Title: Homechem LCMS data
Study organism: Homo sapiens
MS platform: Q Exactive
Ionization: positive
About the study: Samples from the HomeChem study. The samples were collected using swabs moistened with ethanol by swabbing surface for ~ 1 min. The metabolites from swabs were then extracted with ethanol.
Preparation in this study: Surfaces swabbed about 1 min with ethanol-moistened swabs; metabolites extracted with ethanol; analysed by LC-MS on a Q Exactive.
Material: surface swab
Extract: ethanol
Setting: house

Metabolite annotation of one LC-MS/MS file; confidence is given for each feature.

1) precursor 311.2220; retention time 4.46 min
79.0543 177 C6H7+
81.0700 271 C6H9+
83.0492 149 C5H7O+
83.0856 151 C6H11+
91.0542 151 C7H7+
93.0698 269 C7H9+
95.0491 221 C6H7O+
95.0855 321 C7H11+
97.1012 160 C7H13+
99.0805 358 C6H11O+
107.0855 250 C8H11+
109.1011 465 C8H13+
119.0854 206 C9H11+
121.1011 165 C9H13+
123.0805 162 C8H11O+
125.0960 222 C8H13O+
133.1011 180 C10H13+
137.0961 182 C9H13O+
139.1117 597 C9H15O+
151.1117 496 C10H15O+
155.1064 141 C9H15O2+
161.0961 173 C11H13O+
163.1117 151 C11H15O+
173.1172 171 C9H17O3+
177.1275 190 C12H17O+
275.2004 337 C18H27O2+ (2 H2O lost)
293.2109 999 C18H29O3+ (H2O lost)
311.2214 199 C18H31O4+ precursor
Identity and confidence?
Ion formula C18H31O4+; adduct and structure open.

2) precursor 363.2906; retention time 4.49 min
81.0702 438 C6H9+
93.0700 684 C7H9+
95.0856 749 C7H11+
99.0441 999 C5H7O2+
105.0700 313 C8H9+
107.0856 613 C8H11+
109.0648 277 C7H9O+
109.1012 697 C8H13+
119.0857 449 C9H11+
121.1013 416 C9H13+
123.0805 320 C8H11O+
123.1168 232 C9H15+
125.0960 236 C8H13O+
133.1011 711 C10H13+
135.1169 575 C10H15+
141.0910 555 C8H13O2+
145.1010 306 C11H13+
147.1168 520 C11H15+
149.0967 251 C10H13O+
149.1326 822 C11H17+
151.1121 280 C10H15O+
153.0912 316 C9H13O2+
159.1174 372 C12H15+
161.1324 363 C12H17+
173.1333 252 C13H17+
187.1480 254 C14H19+
201.1641 389 C15H21+
217.1947 287 C16H25+
What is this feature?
Best ion formula, uncertain: C23H39O3+.

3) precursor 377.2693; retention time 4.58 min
81.0700 279 C6H9+
85.0649 322 C5H9O+
93.0698 299 C7H9+
95.0855 445 C7H11+
99.0441 388 C5H7O2+
99.0805 334 C6H11O+
105.0699 334 C8H9+
107.0854 698 C8H11+
109.0648 304 C7H9O+
119.0853 324 C9H11+
121.1011 381 C9H13+
123.0803 510 C8H11O+
125.0961 999 C8H13O+
127.1117 930 C8H15O+
133.1009 464 C10H13+
135.0806 258 C9H11O+
147.1169 364 C11H15+
149.0961 419 C10H13O+
151.1118 256 C10H15O+
155.1066 458 C9H15O2+
163.1122 372 C11H15O+
165.1273 406 C11H17O+
173.1324 480 C13H17+
189.1271 516 C13H17O+
191.1431 343 C13H19O+
193.1587 387 C13H21O+
209.1534 400 C13H21O2+
221.1538 270 C14H21O2+
Best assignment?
Formula only (level 4): ion C23H37O4+; adduct uncertain.

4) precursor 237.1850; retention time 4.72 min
81.0701 342 C6H9+
93.0698 233 C7H9+
95.0492 122 C6H7O+
95.0858 189 C7H11+
99.0802 147 C6H11O+
105.0699 206 C8H9+
107.0856 372 C8H11+
109.0648 321 C7H9O+
109.1011 240 C8H13+
119.0854 140 C9H11+
121.1010 174 C9H13+
123.0802 123 C8H11O+
123.1167 214 C9H15+
125.0959 140 C8H13O+
127.0751 119 C7H11O2+
127.1116 771 C8H15O+
133.1010 496 C10H13+
135.0804 96 C9H11O+
135.1169 92 C10H15+
143.1066 116 C8H15O2+ (C7H10 lost)
145.1011 314
151.1117 999 C10H15O+ (C5H10O lost)
155.1065 241 C9H15O2+ (C6H10 lost)
159.1167 113 C12H15+ (C3H10O2 lost)
163.0752 108
201.1638 132 C15H21+ (2 H2O lost)
219.1744 129 C15H23O+ (H2O lost)
237.1850 391 C15H25O2+ precursor
Which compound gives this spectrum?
Ion formula C15H25O2+; adduct and structure open.

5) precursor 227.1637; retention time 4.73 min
79.0543 166 C6H7+
81.0700 162 C6H9+
83.0853 114 C6H11+
85.0648 141 C5H9O+
91.0541 257 C7H7+
92.0574 150
93.0699 191 C7H9+
97.1011 415 C7H13+
99.0438 100 C5H7O2+
99.0804 106 C6H11O+
105.0697 132 C8H9+
107.0855 342 C8H11+
109.1011 492 C8H13+
111.0802 166 C7H11O+
121.1010 109 C9H13+
123.0802 257 C8H11O+
125.0961 999 C8H13O+
127.1116 109 C8H15O+
133.1012 101 C10H13+ (C3H10O3 lost)
135.0804 120
135.1168 116 C10H15+ (C3H8O3 lost)
149.1323 126 C11H17+ (C2H6O3 lost)
151.1116 167 C10H15O+ (C3H8O2 lost)
163.1120 92 C11H15O+ (C2H8O2 lost)
171.1171 101
189.1118 207
191.1426 147 C13H19O+ (2 H2O lost)
209.1534 185 C13H21O2+ (H2O lost)
What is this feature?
Ion formula C13H23O3+; adduct and structure open.

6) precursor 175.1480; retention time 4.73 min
79.0545 17 C6H7+ (C7H12 lost)
81.0700 228 C6H9+ (C7H10 lost)
83.0856 10
91.0543 35 C7H7+ (C6H12 lost)
93.0699 46 C7H9+ (C6H10 lost)
95.0856 86 C7H11+ (C6H8 lost)
105.0699 139 C8H9+ (C5H10 lost)
107.0855 73 C8H11+ (C5H8 lost)
117.0696 12
119.0855 339 C9H11+ (C4H8 lost)
121.1012 9
131.0856 21 C10H11+ (C3H8 lost)
133.1011 264 C10H13+ (C3H6 lost)
142.0781 8
145.1009 10
146.1088 13
147.0809 7
147.1167 121 C11H15+ (C2H4 lost)
157.1011 27
160.1237 9
173.1325 7
175.1481 999 C13H19+ precursor
Which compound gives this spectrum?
Ion formula C13H19+; adduct and structure open.

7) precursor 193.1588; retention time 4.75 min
79.0544 148 C6H7+
81.0701 169 C6H9+
83.0491 98 C5H7O+
91.0541 122 C7H7+
93.0698 283 C7H9+
95.0856 191 C7H11+ (C6H10O lost)
105.0699 608 C8H9+ (C5H12O lost)
107.0855 659 C8H11+ (C5H10O lost)
109.0647 136 C7H9O+ (C6H12 lost)
109.1012 105 C8H13+ (C5H8O lost)
111.0803 105 C7H11O+ (C6H10 lost)
119.0855 522 C9H11+ (C4H10O lost)
121.1015 107 C9H13+ (C4H8O lost)
123.0803 131 C8H11O+ (C5H10 lost)
123.1167 105 C9H15+ (C4H6O lost)
133.0647 225
133.1010 842 C10H13+ (C3H8O lost)
135.0804 180 C9H11O+ (C4H10 lost)
135.1167 993 C10H15+ (C3H6O lost)
137.0961 127 C9H13O+ (C4H8 lost)
147.1167 716 C11H15+ (C2H6O lost)
151.1114 150 C10H15O+ (C3H6 lost)
157.1012 95
161.0592 260
165.1273 98 C11H17O+ (C2H4 lost)
175.1119 337
175.1479 675 C13H19+ (H2O lost)
193.1586 999 C13H21O+ precursor
Which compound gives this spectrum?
Ion formula C13H21O+; adduct and structure open.

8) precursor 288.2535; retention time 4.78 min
83.0857 393 C6H11+
93.0698 27
97.0645 22
100.1120 197 C6H14N+
101.0959 20
107.0859 28
118.1227 999 C6H16NO+
135.1168 46 C10H15+
144.1017 95 C7H14NO2+
252.2327 34
270.2428 419 C16H32NO2+ (H2O lost)
288.2541 279 C16H34NO3+ precursor
Identity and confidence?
Likely formula C16H33NO3 ([M+H]+, ion C16H34NO3+). Class: Fatty Acyls.

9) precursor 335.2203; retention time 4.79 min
81.0701 333 C6H9+
85.0649 238 C5H9O+
93.0699 383 C7H9+
95.0856 280 C7H11+
99.0441 217 C5H7O2+
99.0804 151 C6H11O+
105.0699 195 C8H9+
107.0856 448 C8H11+
109.0648 282 C7H9O+
109.1010 157 C8H13+
111.0805 164 C7H11O+
119.0856 239 C9H11+
121.1013 300 C9H13+
123.0805 432 C8H11O+
125.0961 510 C8H13O+
133.1012 234 C10H13+
145.1010 164 C11H13+
147.1168 147 C11H15+
149.0963 205 C10H13O+
151.1116 400 C10H15O+
159.1169 261 C12H15+
163.1116 161 C11H15O+
189.1276 205 C13H17O+
207.1383 215 C13H19O2+
217.1588 148 C15H21O+
299.2009 219 C20H27O2+ (2 H2O lost)
317.2112 389 C20H29O3+ (H2O lost)
335.2207 999 C20H31O4+ precursor
Best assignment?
Ion formula C20H31O4+; adduct and structure open.

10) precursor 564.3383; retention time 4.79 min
81.0699 227 C6H9+
97.1013 457 C7H13+
107.0856 303 C8H11+
109.0651 188 C7H9O+
109.1011 176 C8H13+
121.1016 231 C9H13+
125.0961 999 C8H13O+
153.0915 258 C9H13O2+
189.1122 771 C9H17O4+
227.1279 852 C12H19O4+
240.3007 208
245.1384 443 C12H21O5+
341.1980 265
415.2324 369 C21H35O8+
422.2590 242
448.2737 335
Best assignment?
Likely formula C27H46O11 ([M+NH4]+, ion C27H50NO11+).

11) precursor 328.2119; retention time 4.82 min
91.0541 109 C7H7+
93.0700 339 C7H9+
95.0488 58 C6H7O+
95.0853 52 C7H11+
99.0441 999 C5H7O2+
107.0855 65 C8H11+
111.0810 52 C7H11O+
119.0857 44 C9H11+
184.9885 46
302.1269 45
311.1842 112 C17H27O5+ (NH3 lost)
Identity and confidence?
Ion formula C17H30NO5+; adduct and structure open.

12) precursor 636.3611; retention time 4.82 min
83.0856 163 C6H11+
95.0854 159 C7H11+
97.1012 399 C7H13+
107.0855 104 C8H11+
109.1010 140 C8H13+
111.0803 155 C7H11O+
125.0961 696 C8H13O+
153.0912 82 C9H13O2+
159.1015 113 C8H15O3+
171.1017 164 C9H15O3+
173.1172 150 C9H17O3+
175.0963 169 C8H15O4+
189.1116 750 C9H17O4+
213.1115 305 C11H17O4+
227.1277 999 C12H19O4+
245.1384 191 C12H21O5+
383.2071 101 C20H31O7+
385.2216 196 C20H33O7+
397.2216 100 C21H33O7+
401.2179 128 C20H33O8+
413.2183 314 C21H33O8+
415.2314 209 C21H35O8+
427.2310 93 C22H35O8+
431.2275 287 C21H35O9+
445.2434 85 C22H37O9+
537.3018 104
555.3155 267 C29H47O10+ (CH7NO3 lost)
601.3232 128 C30H49O12+ (H2O + NH3 lost)
Best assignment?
Likely formula C30H50O13 ([M+NH4]+, ion C30H54NO13+).

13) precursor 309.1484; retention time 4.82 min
91.0543 164 C7H7+
105.0699 308 C8H9+
107.0491 709 C7H7O+
117.0699 132 C9H9+
121.0648 121 C8H9O+
130.0412 133 C9H6O+•
131.0490 184 C9H7O+
131.0854 144 C10H11+
133.0647 784 C9H9O+
137.0596 824 C8H9O2+
147.0439 341 C9H7O2+
147.0804 250 C10H11O+
157.0649 200 C11H9O+
161.0597 458 C10H9O2+
162.0675 966 C10H10O2+•
163.0753 182 C10H11O2+
171.0803 141 C12H11O+
175.0754 146 C11H11O2+
185.0959 238 C13H13O+
207.0804 232 C15H11O+
229.0859 305 C14H13O3+ (C6H8 lost)
235.0753 834 C16H11O2+ (C4H10O lost)
249.1273 242 C18H17O+ (C2H4O2 lost)
252.0779 120 C16H12O3+•
255.1015 242 C16H15O3+ (C4H6 lost)
267.1014 378 C17H15O3+ (C3H6 lost)
277.1227 317 C19H17O2+ (CH4O lost)
309.1480 999 C20H21O3+ precursor
What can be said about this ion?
Ion formula C20H21O3+; adduct and structure open.

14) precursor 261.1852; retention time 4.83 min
81.0700 229 C6H9+
91.0543 71 C7H7+
93.0699 212 C7H9+
95.0857 207 C7H11+
99.0441 84 C5H7O2+
105.0699 598 C8H9+
107.0854 249 C8H11+
109.1010 110 C8H13+
119.0856 601 C9H11+
121.1012 379 C9H13+
131.0856 100 C10H11+
133.1011 189 C10H13+
143.0854 66 C11H11+
145.1011 370 C11H13+
147.1168 895 C11H15+
157.1012 101 C12H13+
159.1170 219 C12H15+
161.1326 130 C12H17+
169.1011 112
173.1326 101 C13H17+ (C4H8O2 lost)
175.1479 90 C13H19+ (C4H6O2 lost)
183.1169 80 C14H15+ (C3H10O2 lost)
187.1113 72 C13H15O+ (C4H10O lost)
199.1480 68 C15H19+ (C2H6O2 lost)
201.1637 237 C15H21+ (C2H4O2 lost)
225.1635 162 C17H21+ (2 H2O lost)
243.1746 169 C17H23O+ (H2O lost)
261.1851 999 C17H25O2+ precursor
What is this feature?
Ion formula C17H25O2+; adduct and structure open.

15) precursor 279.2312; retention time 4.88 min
81.0700 794 C6H9+
93.0699 613 C7H9+
95.0855 808 C7H11+
97.0648 314 C6H9O+
105.0699 270 C8H9+
107.0855 564 C8H11+
109.0649 740 C7H9O+
109.1012 514 C8H13+
111.0804 435 C7H11O+
111.1168 364 C8H15+
119.0856 419 C9H11+
121.1011 588 C9H13+
123.0801 223 C8H11O+
125.0597 999 C7H9O2+
127.1117 275 C8H15O+
133.1012 334 C10H13+
135.1167 622 C10H15+
147.1169 270 C11H15+
149.1324 415 C11H17+
163.1116 220 C11H15O+
165.0912 294 C10H13O2+
173.1326 229
175.1121 223
175.1481 632 C13H19+
183.1015 232
195.1010 240
261.1853 405
279.2318 364 C18H31O2+ precursor
Best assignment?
Ion formula C18H31O2+; adduct and structure open.

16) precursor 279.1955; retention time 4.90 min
79.0544 159 C6H7+
81.0700 484 C6H9+
93.0699 362 C7H9+
95.0855 533 C7H11+
97.0649 183 C6H9O+
105.0698 204 C8H9+
107.0855 348 C8H11+
109.0648 999 C7H9O+
109.1011 345 C8H13+
111.0804 248 C7H11O+
111.1169 256 C8H15+
119.0856 186 C9H11+
121.1011 269 C9H13+
123.1169 160 C9H15+
125.0596 652 C7H9O2+
127.1118 439 C8H15O+
133.1013 164 C10H13+
135.1167 284 C10H15+
147.1166 208 C11H15+
149.1326 253 C11H17+
155.1068 190 C9H15O2+
163.1119 149 C11H15O+
165.0910 154 C10H13O2+
175.1118 295 C12H15O+
193.1586 138 C13H21O+ (C4H6O2 lost)
243.1747 139 C17H23O+ (2 H2O lost)
261.1852 233 C17H25O2+ (H2O lost)
279.1955 514 C17H27O3+ precursor
What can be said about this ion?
Ion formula C17H27O3+; adduct and structure open.

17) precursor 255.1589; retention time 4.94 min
79.0544 153 C6H7+
81.0699 147 C6H9+
83.0855 88 C6H11+
91.0541 79 C7H7+
93.0698 267 C7H9+
95.0492 81 C6H7O+
95.0855 350 C7H11+
97.0283 37
97.0646 80 C6H9O+
99.0439 41 C5H7O2+
105.0698 67 C8H9+
107.0490 116 C7H7O+
107.0855 235 C8H11+
109.1012 66 C8H13+
117.0698 73 C9H9+
119.0851 115 C9H11+
121.0650 64 C8H9O+
121.1011 197 C9H13+
125.0596 71 C7H9O2+
131.0856 58 C10H11+
135.1168 678 C10H15+
145.1011 399 C11H13+
163.1117 999 C11H15O+ (C3H8O3 lost)
173.0960 94 C12H13O+ (C2H10O3 lost)
181.1228 167 C11H17O2+ (C3H6O2 lost)
191.1065 54 C12H15O2+ (C2H8O2 lost)
227.1277 968 C12H19O4+ (C2H4 lost)
237.1863 41
Which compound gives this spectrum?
Likely formula C14H22O4 ([M+H]+, ion C14H23O4+).

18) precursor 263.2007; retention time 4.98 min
79.0545 171 C6H7+
81.0701 621 C6H9+
85.0649 420 C5H9O+
91.0542 144 C7H7+
93.0699 500 C7H9+
95.0491 154 C6H7O+
95.0855 625 C7H11+
105.0699 221 C8H9+
107.0855 614 C8H11+
109.0647 180 C7H9O+
109.1011 406 C8H13+
113.0596 144 C6H9O2+
119.0854 326 C9H11+
121.1013 438 C9H13+
123.1166 140 C9H15+
133.1009 323 C10H13+
135.1168 663 C10H15+
145.1010 308 C11H13+
147.1166 240 C11H15+
149.1327 243 C11H17+
157.1012 179
159.1168 164 C12H15+
161.1331 202 C12H17+
171.1166 208
227.1803 221 C17H23+ (2 H2O lost)
245.1906 214 C17H25O+ (H2O lost)
245.2273 195
263.2006 999 C17H27O2+ precursor
Identity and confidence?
Ion formula C17H27O2+; adduct and structure open.

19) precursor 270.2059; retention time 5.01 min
81.0699 20
88.0394 79 C3H6NO2+
93.0700 56 C7H9+
95.0855 326 C7H11+
99.0802 57 C6H11O+
109.1012 210 C8H13+
112.1121 354 C7H14N+
116.1070 999 C6H14NO+
119.0859 32
126.1277 46 C8H16N+
130.1231 33
137.0960 156 C9H13O+
154.1225 86 C9H16NO+
155.1064 70 C9H15O2+
172.1331 620 C9H18NO2+ (C6H10O lost)
210.1860 75 C13H24NO+ (C2H4O2 lost)
270.2064 757 C15H28NO3+ precursor
What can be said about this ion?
Likely formula C15H27NO3 ([M+H]+, ion C15H28NO3+). Class: Fatty Acyls.

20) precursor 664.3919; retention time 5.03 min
83.0856 109 C6H11+
91.0541 74 C7H7+
93.0698 102 C7H9+
97.1013 400 C7H13+
105.0698 83 C8H9+
107.0855 224 C8H11+
109.1012 184 C8H13+
125.0961 715 C8H13O+
133.1010 413 C10H13+
151.1120 345 C10H15O+
153.0901 93 C9H13O2+
161.0964 116 C11H13O+
171.1014 151 C9H15O3+
179.1066 86 C11H15O2+
189.1119 664 C9H17O4+
215.1270 167 C11H19O4+
227.1061 65 C15H15O2+
227.1277 999 C12H19O4+
245.1385 271 C12H21O5+
253.1437 304 C14H21O4+
271.1537 79 C14H23O5+
397.2216 158 C21H33O7+
415.2342 297
423.2368 219
441.2487 441 C23H37O8+
459.2582 250 C23H39O9+
611.3386 145
629.3585 130
What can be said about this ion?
Likely formula C32H54O13 ([M+NH4]+, ion C32H58NO13+).
